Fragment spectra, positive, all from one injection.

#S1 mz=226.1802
top	81.070 [C6H9+] 83.086 [C6H11+] 95.086 [C7H11+] 180.175 [C12H22N+ (loss of CH2O2)] 226.180 [C13H24NO2+ precursor]
high	69.071 [C5H9+] 97.102 [C7H13+] 107.086 [C8H11+] 121.101 [C9H13+] 163.148 [C12H19+ (loss of CH5NO2)]
What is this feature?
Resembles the [M+H-H2O]+ spectrum of FA 13:1;O2 (m/z 227.1642); the precursor differs by +HN -O. Ion formula C13H24NO2+. Probably O replaced by NH (such as acid to amide); the site is not known. The link is tentative. Elutes at 4.0 min.

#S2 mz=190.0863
top	130.065 [C9H8N+ (loss of C2H4O2)] 144.081 [C10H10N+ (loss of CH2O2)]
high	118.065 [C8H8N+ (loss of C3H4O2)] 172.076 [C11H10NO+ (loss of H2O)]
mid	73.029 [C3H5O2+] 160.076 [C10H10NO+ (loss of CH2O)] 167.055 169.052 190.086 [C11H12NO2+ precursor]
Which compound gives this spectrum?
C11H12NO2+; most likely C11H11NO2 as [M+H]+. No structure assigned. Likely class: Indoles and derivatives. Confidence 0.90. Elutes at 3.9 min.
Ranked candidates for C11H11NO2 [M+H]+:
2-hydroxy-3-(1H-indol-3-yl)propanal, O=CC(O)Cc1c[nH]c2ccccc12: 0.25
2-hydroxy-3-(1H-indol-2-yl)propanal, O=CC(O)Cc1cc2ccccc2[nH]1: 0.05
something else: 0.70

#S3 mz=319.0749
top	172.006 [C6H6NO3S+] 273.069 [C14H13N2O2S+ (loss of CH2O2)]
high	220.231
mid	255.058 259.167
What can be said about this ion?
C15H15N2O4S+; most likely C15H14N2O4S as [M+H]+. No structure assigned. Likely class: Carboxylic acids and derivatives. Confidence 0.97. Elutes at 4.0 min.
Ranked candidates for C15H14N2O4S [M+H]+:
CC(=O)c1nc(C(=O)NC(Cc2ccccc2)C(=O)O)cs1 (in silico): 0.15
something else: 0.85

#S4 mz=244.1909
top	180.175 [C12H22N+ (loss of CH2O2 + H2O)] 226.180 [C13H24NO2+ (loss of H2O)]
high	81.070 [C6H9+] 83.086 [C6H11+] 163.148 [C12H19+ (loss of CH7NO3)]
mid	95.086 [C7H11+] 97.101 [C7H13+] 107.085 [C8H11+] 121.101 [C9H13+] 181.158 [C12H21O+ (loss of CH5NO2)]
Best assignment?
C13H26NO3+; most likely C13H25NO3 as [M+H]+. No structure assigned. Confidence 0.97. Elutes at 4.0 min.
Ranked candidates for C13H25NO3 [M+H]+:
13-amino-13-oxotridecanoic acid, NC(=O)CCCCCCCCCCCC(=O)O (in silico): 0.21
something else: 0.79

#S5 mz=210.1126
top	80.050 [C5H6N+] 136.112 [C9H14N+ (loss of C2H2O3)] 164.107 [C10H14NO+ (loss of CH2O2)] 182.117 [C10H16NO2+ (loss of CO)]
high	68.050 [C4H6N+] 69.071 [C5H9+] 108.045 [C6H6NO+] 146.096 [C10H12N+ (loss of CH2O2 + H2O)]
mid	94.066 [C6H8N+] 96.045 [C5H6NO+]
What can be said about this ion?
C11H16NO3+; most likely C11H15NO3 as [M+H]+. No structure assigned. Confidence 1.00. Elutes at 3.9 min.
Ranked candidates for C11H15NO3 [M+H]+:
2-(2-formylpyrrol-1-yl)-4-methylpentanoic acid, CC(C)CC(C(=O)O)n1cccc1C=O: 0.24
2-(2-formylpyrrol-1-yl)-3-methylpentanoic acid, CCC(C)C(C(=O)O)n1cccc1C=O: 0.15
6-(5-formyl-1H-pyrrol-2-yl)hexanoic acid, O=Cc1ccc(CCCCCC(=O)O)[nH]1: 0.05
something else: 0.56

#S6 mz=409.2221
top	95.086 [C7H11+] 113.060 [C6H9O2+] 121.101 [C9H13+] 123.081 [C8H11O+] 163.112 [C11H15O+] 209.117 [C12H17O3+]
high	69.070 [C5H9+] 81.034 [C5H5O+] 111.044 [C6H7O2+] 135.081 [C9H11O+]
Best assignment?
C22H33O7+; most likely C22H32O7 as [M+H]+. No structure assigned. Confidence 0.75. Elutes at 4.1 min.
Ranked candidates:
CCCC=CC=CC(=O)OC1C(C)OC2(C)C(OC(C)=O)C(C)C(=O)OC2C1C as [M+H]+ (in silico): 0.12
Botcinin A, CCCCC(O)C=CC(=O)OC1C(C)OC2(C)C(OC(C)=O)C(C)C(=O)OC2C1C as [M+H-H2O]+: 0.07
something else: 0.81

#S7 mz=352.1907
top	352.191 [C22H26NO3+ precursor]
high	145.101 [C11H13+] 150.055 [C8H8NO2+] 187.148 [C14H19+] 189.164 [C14H21+] 282.148 [C18H20NO2+ (loss of C4H6O)]
mid	119.086 [C9H11+] 131.086 [C10H11+] 133.101 [C10H13+] 147.117 [C11H15+]
What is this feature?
Ion formula C22H26NO3+; adduct and structure open. Confidence 0.99. Elutes at 3.9 min.

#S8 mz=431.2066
top	119.086 [C9H11+]
high	107.086 [C8H11+] 135.081 [C9H11O+]
Annotation?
Ion formula C24H31O7+; adduct and structure open. Confidence 0.98. Elutes at 4.1 min.

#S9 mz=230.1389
top	72.081 [C4H10N+]
high	57.071 [C4H9+] 85.065 [C5H9O+] 105.070 [C8H9+] 184.133 [C10H18NO2+ (loss of CH2O2)]
mid	118.087 [C5H12NO2+] 184.113 212.107 230.140 [C11H20NO4+ precursor]
What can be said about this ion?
C11H20NO4+; most likely C11H19NO4 as [M+H]+. No structure assigned. Likely class: Carboxylic acids and derivatives. Confidence 0.97. Elutes at 3.9 min.
Ranked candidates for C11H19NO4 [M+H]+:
3-methyl-2-[(4-methyl-2-oxopentanoyl)amino]butanoic acid, CC(C)CC(=O)C(=O)NC(C(=O)O)C(C)C (in silico): 0.06
CCC(C)C(=O)C(=O)NC(C(=O)O)C(C)C (in silico): 0.05
CCCCC(=O)C(=O)NC(C(=O)O)C(C)C (in silico): 0.04
something else: 0.85

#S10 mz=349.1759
top	120.081 [C8H10N+]
high	86.097 [C5H12N+] 156.102 [C8H14NO2+] 166.086 [C9H12NO2+]
mid	69.070 [C5H9+]
Annotation?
C18H25N2O5+; most likely C18H24N2O5 as [M+H]+. No structure assigned. Likely class: Carboxylic acids and derivatives. Confidence 0.90. Elutes at 3.9 min.

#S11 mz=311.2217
top	155.070 [C8H11O3+]
mid	55.019 [C3H3O+] 57.071 [C4H9+] 67.055 [C5H7+] 81.070 [C6H9+] 93.070 [C7H9+] 95.050 [C6H7O+] 95.086 [C7H11+] 109.065 [C7H9O+] 137.060 [C8H9O2+]
Identity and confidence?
Ion formula C18H31O4+; adduct and structure open. Confidence 1.00. Elutes at 3.9 min.

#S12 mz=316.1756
top	81.070 [C6H9+] 123.117 [C9H15+]
mid	55.055 [C4H7+] 56.050 [C3H6N+] 57.070 [C4H9+] 58.066 [C3H8N+] 67.054 [C5H7+] 69.070 [C5H9+] 95.086 [C7H11+] 138.127 [C9H16N+]
What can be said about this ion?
Ion formula C15H26NO6+; adduct and structure open. Confidence 1.00. Elutes at 4.1 min.

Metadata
Listed for the study as a whole: Botrytis cinerea, Bacillus subtilis
Mass spectrometer: Q Exactive HF
Preparation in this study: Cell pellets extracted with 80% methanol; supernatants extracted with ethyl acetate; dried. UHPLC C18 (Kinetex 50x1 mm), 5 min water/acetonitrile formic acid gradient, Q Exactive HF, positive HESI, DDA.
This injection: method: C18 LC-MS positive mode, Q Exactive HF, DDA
Dataset: Botrytis-Bacillus - Interaction
MassIVE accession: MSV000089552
